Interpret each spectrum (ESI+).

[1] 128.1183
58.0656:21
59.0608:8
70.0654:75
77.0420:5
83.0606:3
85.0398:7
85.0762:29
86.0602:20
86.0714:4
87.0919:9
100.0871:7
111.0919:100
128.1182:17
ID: Likely formula C6H13N3 ([M+H]+, ion C6H14N3+). Confidence 0.89. RT 20.6 min.
Fragment ions: m/z 128.1182 C6H14N3+ precursor; m/z 111.0919 C6H11N2+; m/z 100.0871 C4H10N3+; m/z 87.0919 C4H11N2+; m/z 85.0762 C4H9N2+; m/z 70.0654 C4H8N+; m/z 59.0608 C2H7N2+; m/z 58.0656 C3H8N+
Chance of each structure for C6H13N3 [M+H]+: 2-(2-methyl-4,5-dihydroimidazol-1-yl)ethanamine, CC1=NCCN1CCN, p=0.23; (2-methyl-1,4,5,6-tetrahydropyrimidin-6-yl)methanamine, CC1=NCCC(CN)N1, p=0.06; 2,6-dimethyl-1,4,5,6-tetrahydropyrimidin-4-amine, CC1=NC(N)CC(C)N1, p=0.04; not listed, p=0.67

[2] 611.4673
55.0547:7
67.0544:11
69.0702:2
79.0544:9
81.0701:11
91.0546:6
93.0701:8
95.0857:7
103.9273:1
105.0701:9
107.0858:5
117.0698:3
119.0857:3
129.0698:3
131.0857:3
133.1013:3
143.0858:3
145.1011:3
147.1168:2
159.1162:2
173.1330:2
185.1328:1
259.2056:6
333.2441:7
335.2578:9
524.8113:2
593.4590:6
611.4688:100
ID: The ion is C39H63O5+. Confidence 0.99. RT 20.6 min.
Fragment ions: m/z 611.4688 C39H63O5+ precursor; m/z 593.4590 C39H61O4+; m/z 335.2578 C21H35O3+; m/z 259.2056 C18H27O+; m/z 185.1328 C14H17+; m/z 173.1330 C13H17+; m/z 159.1162 C12H15+; m/z 147.1168 C11H15+; m/z 145.1011 C11H13+; m/z 143.0858 C11H11+; m/z 133.1013 C10H13+; m/z 131.0857 C10H11+; m/z 129.0698 C10H9+; m/z 119.0857 C9H11+; m/z 117.0698 C9H9+; m/z 107.0858 C8H11+; m/z 105.0701 C8H9+; m/z 95.0857 C7H11+; m/z 93.0701 C7H9+; m/z 91.0546 C7H7+; m/z 81.0701 C6H9+; m/z 79.0544 C6H7+; m/z 69.0702 C5H9+; m/z 67.0544 C5H7+; m/z 55.0547 C4H7+

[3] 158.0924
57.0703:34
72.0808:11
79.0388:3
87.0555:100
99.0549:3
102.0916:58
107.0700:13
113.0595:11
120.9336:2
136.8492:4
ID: The ion is C6H12N3O2+. Confidence 0.99. RT 20.6 min.
Fragment ions: m/z 102.0916 C5H12NO+; m/z 87.0555 C3H7N2O+; m/z 72.0808 C4H10N+; m/z 57.0703 C4H9+

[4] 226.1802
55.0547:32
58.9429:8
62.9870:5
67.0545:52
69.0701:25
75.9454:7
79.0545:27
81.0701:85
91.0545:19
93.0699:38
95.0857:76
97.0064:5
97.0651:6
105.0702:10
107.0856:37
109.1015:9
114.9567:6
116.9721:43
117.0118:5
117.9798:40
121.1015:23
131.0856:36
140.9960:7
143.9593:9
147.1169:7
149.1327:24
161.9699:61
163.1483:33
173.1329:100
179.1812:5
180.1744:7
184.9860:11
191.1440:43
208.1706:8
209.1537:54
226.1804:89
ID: The ion is C13H24NO2+. Confidence 1.00. RT 20.7 min.
Fragment ions: m/z 226.1804 C13H24NO2+ precursor; m/z 209.1537 C13H21O2+; m/z 208.1706 C13H22NO+; m/z 191.1440 C13H19O+; m/z 180.1744 C12H22N+; m/z 173.1329 C13H17+; m/z 163.1483 C12H19+; m/z 149.1327 C11H17+; m/z 147.1169 C11H15+; m/z 131.0856 C10H11+; m/z 121.1015 C9H13+; m/z 109.1015 C8H13+; m/z 107.0856 C8H11+; m/z 105.0702 C8H9+; m/z 97.0651 C6H9O+; m/z 95.0857 C7H11+; m/z 93.0699 C7H9+; m/z 91.0545 C7H7+; m/z 81.0701 C6H9+; m/z 79.0545 C6H7+; m/z 69.0701 C5H9+; m/z 67.0545 C5H7+; m/z 55.0547 C4H7+

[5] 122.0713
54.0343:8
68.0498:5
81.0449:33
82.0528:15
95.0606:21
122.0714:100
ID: The ion is C6H8N3+. Confidence 1.00. RT 20.8 min.
Fragment ions: m/z 122.0714 C6H8N3+ precursor; m/z 95.0606 C5H7N2+; m/z 81.0449 C4H5N2+; m/z 68.0498 C4H6N+; m/z 54.0343 C3H4N+

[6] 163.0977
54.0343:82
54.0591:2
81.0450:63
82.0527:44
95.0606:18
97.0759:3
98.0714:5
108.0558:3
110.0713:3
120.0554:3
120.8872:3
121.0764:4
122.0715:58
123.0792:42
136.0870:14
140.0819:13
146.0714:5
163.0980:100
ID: The ion is C8H11N4+. Confidence 1.00. RT 21.0 min.
Fragment ions: m/z 163.0980 C8H11N4+ precursor; m/z 146.0714 C8H8N3+; m/z 136.0870 C7H10N3+; m/z 123.0792 C6H9N3+•; m/z 122.0715 C6H8N3+; m/z 121.0764 C7H9N2+; m/z 108.0558 C5H6N3+; m/z 98.0714 C4H8N3+; m/z 95.0606 C5H7N2+; m/z 81.0450 C4H5N2+; m/z 54.0343 C3H4N+

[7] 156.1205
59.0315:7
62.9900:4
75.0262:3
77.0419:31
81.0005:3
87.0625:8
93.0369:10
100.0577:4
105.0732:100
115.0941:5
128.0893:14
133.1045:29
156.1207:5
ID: No annotation. RT 21.0 min.

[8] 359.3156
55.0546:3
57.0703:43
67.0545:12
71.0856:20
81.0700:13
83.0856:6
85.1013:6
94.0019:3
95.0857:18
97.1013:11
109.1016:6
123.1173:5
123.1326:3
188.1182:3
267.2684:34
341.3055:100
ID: [M+H]+ of C21H42O4. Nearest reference: MG 18:0; the fit is partial. The spectrum gives chain length, not branching or attachment site. Belongs to monoacylglycerol. RT 21.0 min.
Fragment ions: m/z 341.3055 C21H41O3+; m/z 267.2684 C18H35O+; m/z 123.1173 C9H15+; m/z 109.1016 C8H13+; m/z 97.1013 C7H13+; m/z 95.0857 C7H11+; m/z 85.1013 C6H13+; m/z 83.0856 C6H11+; m/z 81.0700 C6H9+; m/z 71.0856 C5H11+; m/z 67.0545 C5H7+; m/z 57.0703 C4H9+; m/z 55.0546 C4H7+

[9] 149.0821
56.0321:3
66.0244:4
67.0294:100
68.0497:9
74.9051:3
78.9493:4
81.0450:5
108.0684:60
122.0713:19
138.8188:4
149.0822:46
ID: The ion is C7H9N4+. Confidence 1.00. RT 21.0 min.
Fragment ions: m/z 149.0822 C7H9N4+ precursor; m/z 122.0713 C6H8N3+; m/z 108.0684 C6H8N2+•; m/z 81.0450 C4H5N2+; m/z 68.0497 C4H6N+; m/z 67.0294 C3H3N2+

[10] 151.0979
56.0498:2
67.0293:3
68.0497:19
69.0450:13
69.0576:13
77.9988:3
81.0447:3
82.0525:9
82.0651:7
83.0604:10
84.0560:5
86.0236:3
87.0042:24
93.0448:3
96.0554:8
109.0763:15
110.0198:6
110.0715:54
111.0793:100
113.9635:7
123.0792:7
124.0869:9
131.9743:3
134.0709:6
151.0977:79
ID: The ion is C7H11N4+. Confidence 0.99. RT 21.3 min.
Fragment ions: m/z 151.0977 C7H11N4+ precursor; m/z 134.0709 C7H8N3+; m/z 124.0869 C6H10N3+; m/z 110.0715 C5H8N3+; m/z 109.0763 C6H9N2+; m/z 96.0554 C4H6N3+; m/z 84.0560 C3H6N3+; m/z 83.0604 C4H7N2+; m/z 82.0651 C5H8N+; m/z 69.0450 C3H5N2+; m/z 68.0497 C4H6N+

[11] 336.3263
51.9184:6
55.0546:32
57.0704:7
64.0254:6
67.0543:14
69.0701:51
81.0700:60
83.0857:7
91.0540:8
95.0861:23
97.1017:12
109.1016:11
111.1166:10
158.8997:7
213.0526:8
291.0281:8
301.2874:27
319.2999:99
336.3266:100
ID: The ion is C22H42NO+. Confidence 0.99. RT 21.6 min.
Fragment ions: m/z 336.3266 C22H42NO+ precursor; m/z 319.2999 C22H39O+; m/z 111.1166 C8H15+; m/z 109.1016 C8H13+; m/z 97.1017 C7H13+; m/z 95.0861 C7H11+; m/z 91.0540 C7H7+; m/z 83.0857 C6H11+; m/z 81.0700 C6H9+; m/z 69.0701 C5H9+; m/z 67.0543 C5H7+; m/z 57.0704 C4H9+; m/z 55.0546 C4H7+

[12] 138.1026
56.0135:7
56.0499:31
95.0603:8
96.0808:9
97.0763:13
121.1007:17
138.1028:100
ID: The ion is C7H12N3+. Confidence 0.98. RT 21.9 min.
Fragment ions: m/z 138.1028 C7H12N3+ precursor; m/z 97.0763 C5H9N2+; m/z 96.0808 C6H10N+; m/z 95.0603 C5H7N2+; m/z 56.0499 C3H6N+

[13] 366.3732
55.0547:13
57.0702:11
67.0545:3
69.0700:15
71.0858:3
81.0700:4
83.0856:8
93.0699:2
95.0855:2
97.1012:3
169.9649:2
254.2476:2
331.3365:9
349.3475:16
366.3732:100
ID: The ion is C24H48NO+. Confidence 0.99. RT 21.9 min.
Fragment ions: m/z 366.3732 C24H48NO+ precursor; m/z 349.3475 C24H45O+; m/z 331.3365 C24H43+; m/z 254.2476 C16H32NO+; m/z 97.1012 C7H13+; m/z 95.0855 C7H11+; m/z 93.0699 C7H9+; m/z 83.0856 C6H11+; m/z 81.0700 C6H9+; m/z 71.0858 C5H11+; m/z 69.0700 C5H9+; m/z 67.0545 C5H7+; m/z 57.0702 C4H9+; m/z 55.0547 C4H7+

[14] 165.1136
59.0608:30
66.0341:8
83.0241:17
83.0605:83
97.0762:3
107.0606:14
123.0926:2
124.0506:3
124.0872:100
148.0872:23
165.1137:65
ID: The ion is C8H13N4+. Confidence 1.00. RT 22.2 min.
Fragment ions: m/z 165.1137 C8H13N4+ precursor; m/z 148.0872 C8H10N3+; m/z 124.0872 C6H10N3+; m/z 107.0606 C6H7N2+; m/z 83.0605 C4H7N2+; m/z 66.0341 C4H4N+; m/z 59.0608 C2H7N2+

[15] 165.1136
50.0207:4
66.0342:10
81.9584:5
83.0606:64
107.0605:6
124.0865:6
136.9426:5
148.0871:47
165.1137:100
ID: The ion is C8H13N4+. Confidence 1.00. RT 22.7 min.
Fragment ions: m/z 165.1137 C8H13N4+ precursor; m/z 148.0871 C8H10N3+; m/z 124.0865 C6H10N3+; m/z 107.0605 C6H7N2+; m/z 83.0606 C4H7N2+; m/z 66.0342 C4H4N+

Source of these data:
Species: Camellia sinensis
MS platform: Thermo Q-Exactive Focus
Material: dark tea leaves
Treatment: Hezhou rice pudding tea
Factory: Guangxi Hezhou Tianzhou Tea Industry Co. Ltd
Time: 1 years storage
Title: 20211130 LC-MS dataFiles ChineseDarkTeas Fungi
Tags: Chinese dark teas, fungi
